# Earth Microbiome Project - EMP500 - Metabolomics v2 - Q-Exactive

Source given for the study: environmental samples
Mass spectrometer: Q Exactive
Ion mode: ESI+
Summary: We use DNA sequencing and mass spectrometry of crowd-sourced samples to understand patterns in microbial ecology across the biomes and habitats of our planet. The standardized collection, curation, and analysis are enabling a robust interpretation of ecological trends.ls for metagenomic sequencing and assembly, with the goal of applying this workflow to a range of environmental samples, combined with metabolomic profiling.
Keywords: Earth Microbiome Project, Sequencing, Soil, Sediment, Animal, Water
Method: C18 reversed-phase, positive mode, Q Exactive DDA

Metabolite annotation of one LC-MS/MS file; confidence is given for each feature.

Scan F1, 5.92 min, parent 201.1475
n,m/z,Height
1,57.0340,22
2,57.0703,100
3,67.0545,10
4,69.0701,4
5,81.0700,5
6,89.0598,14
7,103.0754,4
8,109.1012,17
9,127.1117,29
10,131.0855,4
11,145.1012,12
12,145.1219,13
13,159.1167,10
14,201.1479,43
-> Ion formula C11H21O3+; adduct and structure open.
Assigned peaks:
201.1479: precursor
145.1219: C8H17O2+ loss of C3H4O
131.0855: C10H11+ loss of CH10O3
127.1117: C8H15O+ loss of C3H6O2
109.1012: C8H13+ loss of C3H8O3
103.0754: C5H11O2+ loss of C6H10O
81.0700: C6H9+
69.0701: C5H9+
67.0545: C5H7+
57.0703: C4H9+
57.0340: C3H5O+

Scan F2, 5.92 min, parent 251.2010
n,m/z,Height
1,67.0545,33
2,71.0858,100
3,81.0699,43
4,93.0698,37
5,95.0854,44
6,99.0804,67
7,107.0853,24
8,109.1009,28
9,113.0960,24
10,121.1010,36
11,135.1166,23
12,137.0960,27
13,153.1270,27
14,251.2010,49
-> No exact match. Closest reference: FA 18:3;O ([M+H]+ 295.2268), shifted by -44.0262 (-C2H4O). 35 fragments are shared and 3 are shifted. So [M+H]+ of C16H26O2. The link is tentative.
Assigned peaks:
251.2010: precursor
153.1270: C10H17O+ loss of C6H10O
137.0960: C9H13O+
135.1166: C10H15+
121.1010: C9H13+
113.0960: C7H13O+
109.1009: C8H13+
107.0853: C8H11+
99.0804: C6H11O+
95.0854: C7H11+
93.0698: C7H9+
81.0699: C6H9+
71.0858: C5H11+
67.0545: C5H7+

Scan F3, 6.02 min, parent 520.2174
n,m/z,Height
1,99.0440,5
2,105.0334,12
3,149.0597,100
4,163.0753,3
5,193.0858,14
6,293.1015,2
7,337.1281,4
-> Ion C26H34NO10+, likely [M+NH4]+ of C26H30O10; structure open.
Possible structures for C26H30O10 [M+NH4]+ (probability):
O=C(CCC(=O)OCCOCCOC(=O)c1ccccc1)OCCOCCOC(=O)c1ccccc1 (in silico) (23%)
other (77%)
Assigned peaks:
337.1281: C17H21O7+
193.0858: C11H13O3+
149.0597: C9H9O2+
105.0334: C7H5O+
99.0440: C5H7O2+

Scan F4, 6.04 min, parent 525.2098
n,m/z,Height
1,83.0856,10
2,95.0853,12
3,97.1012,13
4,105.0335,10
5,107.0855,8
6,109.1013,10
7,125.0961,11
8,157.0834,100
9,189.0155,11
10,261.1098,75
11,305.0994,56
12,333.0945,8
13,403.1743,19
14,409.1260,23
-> Ion C27H34NaO9+, likely [M+Na]+ of C27H34O9; structure open.
Assigned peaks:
409.1260: C21H22NaO7+
403.1743: C22H27O7+
333.0945: C15H18NaO7+
305.0994: C14H18NaO6+
261.1098: C13H18NaO4+
189.0155: C8H6NaO4+
157.0834: C6H14NaO3+
125.0961: C8H13O+
109.1013: C8H13+
107.0855: C8H11+
105.0335: C7H5O+
97.1012: C7H13+
95.0853: C7H11+
83.0856: C6H11+

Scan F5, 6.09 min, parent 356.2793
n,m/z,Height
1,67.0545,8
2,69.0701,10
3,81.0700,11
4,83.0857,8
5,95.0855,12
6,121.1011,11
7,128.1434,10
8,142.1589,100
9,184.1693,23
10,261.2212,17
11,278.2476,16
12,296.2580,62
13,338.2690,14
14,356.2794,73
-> Ion C20H38NO4+, likely [M+H]+ of C20H37NO4; structure open.
Assigned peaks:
356.2794: precursor
338.2690: C20H36NO3+ loss of H2O
296.2580: C18H34NO2+ loss of C2H4O2
278.2476: C18H32NO+ loss of C2H6O3
261.2212: C18H29O+ loss of C2H9NO3
184.1693: C11H22NO+
142.1589: C9H20N+
128.1434: C8H18N+
121.1011: C9H13+
95.0855: C7H11+
83.0857: C6H11+
81.0700: C6H9+
69.0701: C5H9+
67.0545: C5H7+

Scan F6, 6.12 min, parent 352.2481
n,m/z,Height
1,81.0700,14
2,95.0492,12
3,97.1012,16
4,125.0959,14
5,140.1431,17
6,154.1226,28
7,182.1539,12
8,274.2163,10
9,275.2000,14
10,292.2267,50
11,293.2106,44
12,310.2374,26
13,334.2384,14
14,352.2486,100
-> Ion formula C20H34NO4+; adduct and structure open.
Assigned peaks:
352.2486: precursor
334.2384: C20H32NO3+ loss of H2O
310.2374: C18H32NO3+ loss of C2H2O
293.2106: C18H29O3+ loss of C2H5NO
292.2267: C18H30NO2+ loss of C2H4O2
275.2000: C18H27O2+ loss of C2H7NO2
274.2163: C18H28NO+ loss of C2H6O3
182.1539: C11H20NO+
154.1226: C9H16NO+
140.1431: C9H18N+
125.0959: C8H13O+
97.1012: C7H13+
95.0492: C6H7O+
81.0700: C6H9+

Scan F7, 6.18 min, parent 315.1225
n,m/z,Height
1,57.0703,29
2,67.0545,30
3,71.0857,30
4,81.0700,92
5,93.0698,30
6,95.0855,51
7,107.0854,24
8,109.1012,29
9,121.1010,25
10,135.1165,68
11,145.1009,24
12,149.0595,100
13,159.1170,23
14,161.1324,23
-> Ion C18H19O5+, likely [M+H]+ of C18H18O5; structure open.
Assigned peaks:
159.1170: C12H15+
149.0595: C9H9O2+
145.1009: C11H13+
135.1165: C10H15+
121.1010: C9H13+
109.1012: C8H13+
107.0854: C8H11+
95.0855: C7H11+
93.0698: C7H9+
81.0700: C6H9+
71.0857: C5H11+
67.0545: C5H7+
57.0703: C4H9+

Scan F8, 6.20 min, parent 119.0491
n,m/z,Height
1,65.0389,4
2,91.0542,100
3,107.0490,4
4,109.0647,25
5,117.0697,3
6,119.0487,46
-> Ion formula C8H7O+; adduct and structure open.
Assigned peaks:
119.0487: precursor
91.0542: C7H7+ loss of CO
65.0389: C5H5+ loss of C3H2O

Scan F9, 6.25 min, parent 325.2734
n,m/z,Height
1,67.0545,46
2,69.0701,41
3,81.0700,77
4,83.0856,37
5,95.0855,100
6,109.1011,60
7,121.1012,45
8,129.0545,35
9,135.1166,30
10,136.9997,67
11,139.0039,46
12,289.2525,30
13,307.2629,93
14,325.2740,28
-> Ion formula C20H37O3+; adduct and structure open.
Assigned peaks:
325.2740: precursor
307.2629: C20H35O2+ loss of H2O
289.2525: C20H33O+ loss of 2 H2O
135.1166: C10H15+
129.0545: C6H9O3+
121.1012: C9H13+
109.1011: C8H13+
95.0855: C7H11+
83.0856: C6H11+
81.0700: C6H9+
69.0701: C5H9+
67.0545: C5H7+

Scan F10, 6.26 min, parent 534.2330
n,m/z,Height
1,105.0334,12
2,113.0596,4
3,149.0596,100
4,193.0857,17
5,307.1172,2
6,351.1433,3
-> Ion C27H36NO10+, likely [M+NH4]+ of C27H32O10; structure open.
Possible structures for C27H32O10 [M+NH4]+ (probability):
O=C(CCCC(=O)OCCOCCOC(=O)c1ccccc1)OCCOCCOC(=O)c1ccccc1 (in silico) (20%)
other (80%)
Assigned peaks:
193.0857: C11H13O3+
149.0596: C9H9O2+
113.0596: C6H9O2+
105.0334: C7H5O+

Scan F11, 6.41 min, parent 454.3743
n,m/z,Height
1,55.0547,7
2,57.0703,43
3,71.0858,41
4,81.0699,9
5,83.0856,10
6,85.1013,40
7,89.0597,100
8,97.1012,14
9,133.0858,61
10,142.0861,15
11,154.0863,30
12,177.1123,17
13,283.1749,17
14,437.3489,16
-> Ion formula C23H52NO7+; adduct and structure open. Likely class: Organooxygen compounds.
Assigned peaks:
283.1749: C12H27O7+
177.1123: C8H17O4+
154.0863: C8H12NO2+
133.0858: C6H13O3+
97.1012: C7H13+
89.0597: C4H9O2+
85.1013: C6H13+
83.0856: C6H11+
81.0699: C6H9+
71.0858: C5H11+
57.0703: C4H9+
55.0547: C4H7+

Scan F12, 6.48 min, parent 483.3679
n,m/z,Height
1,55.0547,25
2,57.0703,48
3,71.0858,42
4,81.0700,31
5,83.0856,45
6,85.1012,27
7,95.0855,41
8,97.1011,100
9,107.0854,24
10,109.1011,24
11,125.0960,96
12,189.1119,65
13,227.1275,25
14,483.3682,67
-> Formula C28H50O6 ([M+H]+), rings plus double bonds: 4. No structure assigned.
Assigned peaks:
483.3682: precursor
227.1275: C12H19O4+
189.1119: C9H17O4+
125.0960: C8H13O+
109.1011: C8H13+
107.0854: C8H11+
97.1011: C7H13+
95.0855: C7H11+
85.1012: C6H13+
83.0856: C6H11+
81.0700: C6H9+
71.0858: C5H11+
57.0703: C4H9+
55.0547: C4H7+

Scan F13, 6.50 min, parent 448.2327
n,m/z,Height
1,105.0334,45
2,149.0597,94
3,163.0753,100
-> Best ion formula, uncertain: C24H34NO7+.
Assigned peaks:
163.0753: C10H11O2+
149.0597: C9H9O2+
105.0334: C7H5O+

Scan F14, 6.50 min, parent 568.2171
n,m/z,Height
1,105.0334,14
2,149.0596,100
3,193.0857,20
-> Ion C30H34NO10+, likely [M+NH4]+ of C30H30O10; structure open.
Possible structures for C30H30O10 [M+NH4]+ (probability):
O=C(OCCOCCOC(=O)c1ccccc1C(=O)OCCOCCOC(=O)c1ccccc1)c1ccccc1 (in silico) (19%)
other (81%)
Assigned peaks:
193.0857: C11H13O3+
149.0596: C9H9O2+
105.0334: C7H5O+

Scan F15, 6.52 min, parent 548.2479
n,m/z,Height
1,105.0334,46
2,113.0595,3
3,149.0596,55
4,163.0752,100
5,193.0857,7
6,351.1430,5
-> Ion C28H38NO10+, likely [M+NH4]+ of C28H34O10; structure open. Likely class: Benzene and substituted derivatives.
Assigned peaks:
351.1430: C18H23O7+
193.0857: C11H13O3+
163.0752: C10H11O2+
149.0596: C9H9O2+
105.0334: C7H5O+

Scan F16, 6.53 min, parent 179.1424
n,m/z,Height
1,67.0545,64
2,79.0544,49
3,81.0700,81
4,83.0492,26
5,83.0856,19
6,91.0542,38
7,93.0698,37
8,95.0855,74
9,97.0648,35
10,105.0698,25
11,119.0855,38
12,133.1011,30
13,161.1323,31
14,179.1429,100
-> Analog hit: FA 18:2 | [M+H-H2O]+ | delta -84.0939 | -C6H12. (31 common, 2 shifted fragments) That gives C12H19O+.
Assigned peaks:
179.1429: precursor
161.1323: C12H17+ loss of H2O
133.1011: C10H13+ loss of C2H6O
119.0855: C9H11+ loss of C3H8O
105.0698: C8H9+ loss of C4H10O
97.0648: C6H9O+ loss of C6H10
95.0855: C7H11+ loss of C5H8O
93.0698: C7H9+ loss of C5H10O
91.0542: C7H7+ loss of C5H12O
83.0856: C6H11+ loss of C6H8O
83.0492: C5H7O+ loss of C7H12
81.0700: C6H9+ loss of C6H10O
79.0544: C6H7+
67.0545: C5H7+

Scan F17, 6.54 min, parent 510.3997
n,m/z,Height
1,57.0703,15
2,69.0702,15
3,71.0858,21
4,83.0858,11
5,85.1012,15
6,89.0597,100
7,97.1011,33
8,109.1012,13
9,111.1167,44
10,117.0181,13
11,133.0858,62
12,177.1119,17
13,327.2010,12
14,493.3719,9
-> Ion C26H56NO8+, likely [M+NH4]+ of C26H52O8; structure open. Likely class: Organooxygen compounds.
Possible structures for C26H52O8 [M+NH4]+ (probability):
CCCCCCCCC=CCCOCCOCCOCCOCCOCCOCCOCCO (in silico) (12%)
2-decyl-1,4,7,10,13,16,19,22-octaoxacyclotetracosane, CCCCCCCCCCC1COCCOCCOCCOCCOCCOCCOCCO1 (5%)
other (83%)
Assigned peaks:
493.3719: C26H53O8+ loss of NH3
327.2010: C14H31O8+
177.1119: C8H17O4+
133.0858: C6H13O3+
117.0181: C4H5O4+
111.1167: C8H15+
109.1012: C8H13+
97.1011: C7H13+
89.0597: C4H9O2+
85.1012: C6H13+
83.0858: C6H11+
71.0858: C5H11+
69.0702: C5H9+
57.0703: C4H9+

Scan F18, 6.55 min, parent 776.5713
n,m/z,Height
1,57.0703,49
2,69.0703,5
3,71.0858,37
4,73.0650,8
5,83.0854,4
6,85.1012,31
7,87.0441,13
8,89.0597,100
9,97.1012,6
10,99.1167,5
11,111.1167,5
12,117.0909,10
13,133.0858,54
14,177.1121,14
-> Ion C38H82NO14+, likely [M+NH4]+ of C38H78O14; structure open.
Possible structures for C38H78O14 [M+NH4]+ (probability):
CCCCCCCCCCCCOCCOCCOCCOCCOCCOCCOCCOCCOCCOCCOCCOCCOCCO (47%)
other (53%)
Assigned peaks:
177.1121: C8H17O4+
133.0858: C6H13O3+
117.0909: C6H13O2+
111.1167: C8H15+
99.1167: C7H15+
97.1012: C7H13+
89.0597: C4H9O2+
87.0441: C4H7O2+
85.1012: C6H13+
83.0854: C6H11+
73.0650: C4H9O+
71.0858: C5H11+
69.0703: C5H9+
57.0703: C4H9+

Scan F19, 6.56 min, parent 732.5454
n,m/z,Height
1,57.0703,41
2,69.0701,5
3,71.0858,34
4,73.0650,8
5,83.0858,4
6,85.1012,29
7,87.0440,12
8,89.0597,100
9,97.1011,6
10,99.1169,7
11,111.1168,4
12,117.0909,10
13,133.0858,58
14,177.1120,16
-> Ion C36H78NO13+, likely [M+NH4]+ of C36H74O13; structure open.
Possible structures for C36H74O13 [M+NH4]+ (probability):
CCCCCCCCCCCCOCCOCCOCCOCCOCCOCCOCCOCCOCCOCCOCCOCCO (46%)
other (54%)
Assigned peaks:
177.1120: C8H17O4+
133.0858: C6H13O3+
117.0909: C6H13O2+
111.1168: C8H15+
99.1169: C7H15+
97.1011: C7H13+
89.0597: C4H9O2+
87.0440: C4H7O2+
85.1012: C6H13+
73.0650: C4H9O+
71.0858: C5H11+
69.0701: C5H9+
57.0703: C4H9+

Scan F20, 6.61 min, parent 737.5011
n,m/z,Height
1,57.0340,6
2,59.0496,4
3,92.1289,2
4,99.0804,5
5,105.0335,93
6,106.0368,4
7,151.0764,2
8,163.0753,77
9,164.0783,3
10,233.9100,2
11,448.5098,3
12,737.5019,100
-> Ion C36H74NaO13+, likely [M+Na]+ of C36H74O13; structure open. Another ion of the same compound would help confirm this.
Assigned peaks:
737.5019: precursor
163.0753: C10H11O2+
105.0335: C7H5O+
99.0804: C6H11O+
59.0496: C3H7O+
57.0340: C3H5O+
